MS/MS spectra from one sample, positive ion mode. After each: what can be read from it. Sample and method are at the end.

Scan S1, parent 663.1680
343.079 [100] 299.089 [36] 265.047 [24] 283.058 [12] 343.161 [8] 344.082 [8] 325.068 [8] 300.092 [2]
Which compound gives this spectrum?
Ion formula C32H32NaO14+; adduct and structure open. (p = 0.98). Retention 254 s.
Peak formulas, by exact mass: 265.047: C14H10NaO4+; 283.058: C14H12NaO5+; 299.089: C15H16NaO5+; 325.068: C16H14NaO6+; 343.079: C16H16NaO7+

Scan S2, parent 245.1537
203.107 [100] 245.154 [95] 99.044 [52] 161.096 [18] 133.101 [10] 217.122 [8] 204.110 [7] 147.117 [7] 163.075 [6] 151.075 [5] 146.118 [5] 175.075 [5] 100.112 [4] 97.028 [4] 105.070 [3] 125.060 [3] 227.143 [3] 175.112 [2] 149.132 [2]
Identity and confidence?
Ion formula C16H21O2+; adduct and structure open. (p = 0.98). Retention 254 s.
Peak formulas, by exact mass: 99.044: C5H7O2+ (loss of C11H14); 133.101: C10H13+ (loss of C6H8O2); 147.117: C11H15+ (loss of C5H6O2); 151.075: C9H11O2+ (loss of C7H10); 161.096: C11H13O+ (loss of C5H8O); 163.075: C10H11O2+ (loss of C6H10); 175.075: C11H11O2+ (loss of C5H10); 203.107: C13H15O2+ (loss of C3H6); 217.122: C14H17O2+ (loss of C2H4); 245.154: C16H21O2+ precursor

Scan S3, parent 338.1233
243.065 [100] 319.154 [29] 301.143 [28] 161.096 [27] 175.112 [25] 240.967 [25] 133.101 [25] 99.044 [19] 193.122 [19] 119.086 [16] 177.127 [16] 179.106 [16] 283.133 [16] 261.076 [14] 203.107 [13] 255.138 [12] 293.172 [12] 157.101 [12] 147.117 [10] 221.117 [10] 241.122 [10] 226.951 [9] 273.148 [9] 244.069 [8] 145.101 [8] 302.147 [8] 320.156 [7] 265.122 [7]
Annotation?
Ion C16H20NO7+, likely [M+NH4]+ of C16H16O7; structure open. (p = 0.96). Retention 255 s.
Peak formulas, by exact mass: 99.044: C5H7O2+; 119.086: C9H11+; 133.101: C10H13+; 145.101: C11H13+ (loss of C5H7NO7); 147.117: C11H15+ (loss of C5H5NO7); 157.101: C12H13+ (loss of C4H7NO7); 161.096: C11H13O+ (loss of C5H7NO6); 175.112: C12H15O+ (loss of C4H5NO6); 177.127: C12H17O+ (loss of C4H3NO6); 179.106: C11H15O2+ (loss of C5H5NO5); 193.122: C12H17O2+ (loss of C4H3NO5); 203.107: C13H15O2+ (loss of C3H5NO5); 221.117: C13H17O3+ (loss of C3H3NO4); 243.065: C14H11O4+ (loss of C2H9NO3); 261.076: C14H13O5+ (loss of C2H7NO2)

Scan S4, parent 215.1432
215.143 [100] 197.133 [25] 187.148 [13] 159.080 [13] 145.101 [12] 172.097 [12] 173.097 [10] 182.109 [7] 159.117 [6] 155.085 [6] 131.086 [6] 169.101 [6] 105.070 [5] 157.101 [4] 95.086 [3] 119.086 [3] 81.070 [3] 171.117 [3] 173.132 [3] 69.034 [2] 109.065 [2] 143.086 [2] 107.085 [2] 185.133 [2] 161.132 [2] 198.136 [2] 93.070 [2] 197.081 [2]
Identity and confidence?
Ion formula C15H19O+; adduct and structure open. (p = 1.00). Retention 258 s.
Peak formulas, by exact mass: 69.034: C4H5O+ (loss of C11H14); 81.070: C6H9+ (loss of C9H10O); 93.070: C7H9+ (loss of C8H10O); 95.086: C7H11+ (loss of C8H8O); 105.070: C8H9+ (loss of C7H10O); 107.085: C8H11+ (loss of C7H8O); 109.065: C7H9O+ (loss of C8H10); 119.086: C9H11+ (loss of C6H8O); 131.086: C10H11+ (loss of C5H8O); 143.086: C11H11+ (loss of C4H8O); 145.101: C11H13+ (loss of C4H6O); 155.085: C12H11+ (loss of C3H8O); 157.101: C12H13+ (loss of C3H6O); 159.080: C11H11O+ (loss of C4H8); 159.117: C12H15+ (loss of C3H4O); 161.132: C12H17+ (loss of C3H2O); 169.101: C13H13+ (loss of C2H6O); 171.117: C13H15+ (loss of C2H4O); 173.097: C12H13O+ (loss of C3H6); 173.132: C13H17+ (loss of C2H2O); 182.109: C14H14+•; 185.133: C14H17+ (loss of CH2O); 187.148: C14H19+ (loss of CO); 197.133: C15H17+ (loss of H2O); 215.143: C15H19O+ precursor

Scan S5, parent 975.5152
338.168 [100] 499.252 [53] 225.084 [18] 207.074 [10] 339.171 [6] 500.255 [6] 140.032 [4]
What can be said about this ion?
No confident match or formula. Retention 258 s.

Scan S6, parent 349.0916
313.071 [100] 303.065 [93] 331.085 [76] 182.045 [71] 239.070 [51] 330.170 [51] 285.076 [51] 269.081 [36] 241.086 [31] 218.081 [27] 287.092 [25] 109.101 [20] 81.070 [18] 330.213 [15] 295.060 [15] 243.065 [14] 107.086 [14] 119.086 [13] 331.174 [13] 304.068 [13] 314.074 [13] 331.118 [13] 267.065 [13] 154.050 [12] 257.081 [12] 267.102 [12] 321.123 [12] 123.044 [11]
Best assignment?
Ion C17H17O8+, likely [M+H]+ of C17H16O8; structure open. (p = 0.93). Retention 259 s.
Peak formulas, by exact mass: 81.070: C6H9+; 107.086: C8H11+; 119.086: C9H11+; 123.044: C7H7O2+; 239.070: C15H11O3+ (loss of C2H6O5); 241.086: C15H13O3+ (loss of C2H4O5); 243.065: C14H11O4+ (loss of C3H6O4); 257.081: C15H13O4+ (loss of C2H4O4); 267.065: C16H11O4+ (loss of CH6O4); 269.081: C16H13O4+ (loss of CH4O4); 285.076: C16H13O5+ (loss of CH2O2 + H2O); 287.092: C16H15O5+ (loss of CH2O3); 295.060: C17H11O5+ (loss of 3 H2O); 313.071: C17H13O6+ (loss of 2 H2O)

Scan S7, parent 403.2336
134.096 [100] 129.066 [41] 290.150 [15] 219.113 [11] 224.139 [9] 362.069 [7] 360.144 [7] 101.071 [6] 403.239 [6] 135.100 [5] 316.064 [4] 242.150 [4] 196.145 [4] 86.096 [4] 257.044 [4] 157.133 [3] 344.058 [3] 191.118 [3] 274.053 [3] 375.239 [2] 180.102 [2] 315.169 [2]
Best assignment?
Ion C21H31N4O4+, likely [M+H]+ of C21H30N4O4; structure open. Class: Carboxylic acids and derivatives. (p = 1.00). Retention 260 s.
Peak formulas, by exact mass: 101.071: C4H9N2O+; 129.066: C5H9N2O2+; 134.096: C9H12N+; 196.145: C10H18N3O+; 219.113: C12H15N2O2+ (loss of C9H16N2O2); 224.139: C11H18N3O2+ (loss of C10H13NO2); 242.150: C11H20N3O3+ (loss of C10H11NO); 290.150: C15H20N3O3+ (loss of C6H11NO); 403.239: C21H31N4O4+ precursor

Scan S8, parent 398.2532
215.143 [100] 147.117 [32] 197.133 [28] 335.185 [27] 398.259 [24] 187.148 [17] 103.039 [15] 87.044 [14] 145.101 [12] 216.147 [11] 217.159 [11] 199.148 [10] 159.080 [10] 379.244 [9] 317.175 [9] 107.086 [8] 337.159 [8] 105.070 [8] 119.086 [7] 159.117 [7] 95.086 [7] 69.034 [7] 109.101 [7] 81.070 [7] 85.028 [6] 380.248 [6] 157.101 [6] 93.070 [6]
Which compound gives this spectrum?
Ion C21H36NO6+, likely [M+NH4]+ of C21H32O6; structure open. (p = 0.92). Retention 261 s.
Peak formulas, by exact mass: 69.034: C4H5O+; 81.070: C6H9+; 85.028: C4H5O2+; 87.044: C4H7O2+; 93.070: C7H9+; 95.086: C7H11+; 103.039: C4H7O3+; 105.070: C8H9+; 107.086: C8H11+; 109.101: C8H13+; 119.086: C9H11+; 145.101: C11H13+; 147.117: C11H15+; 157.101: C12H13+; 159.080: C11H11O+; 159.117: C12H15+; 187.148: C14H19+; 197.133: C15H17+; 199.148: C15H19+ (loss of C6H17NO6); 215.143: C15H19O+ (loss of C6H17NO5); 217.159: C15H21O+ (loss of C6H15NO5); 317.175: C19H25O4+ (loss of C2H11NO2); 335.185: C19H27O5+ (loss of C2H9NO)

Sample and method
Organism: Alternaria
Mass spectrometer: Q Exactive
Extract: ethyl acetate
Method: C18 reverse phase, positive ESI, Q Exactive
Material: fungal culture extract
Time: 3 weeks
Dataset: Chemical and Genetic Fungal Diversity
Tags: LCMS, ALTERNARIA
Repository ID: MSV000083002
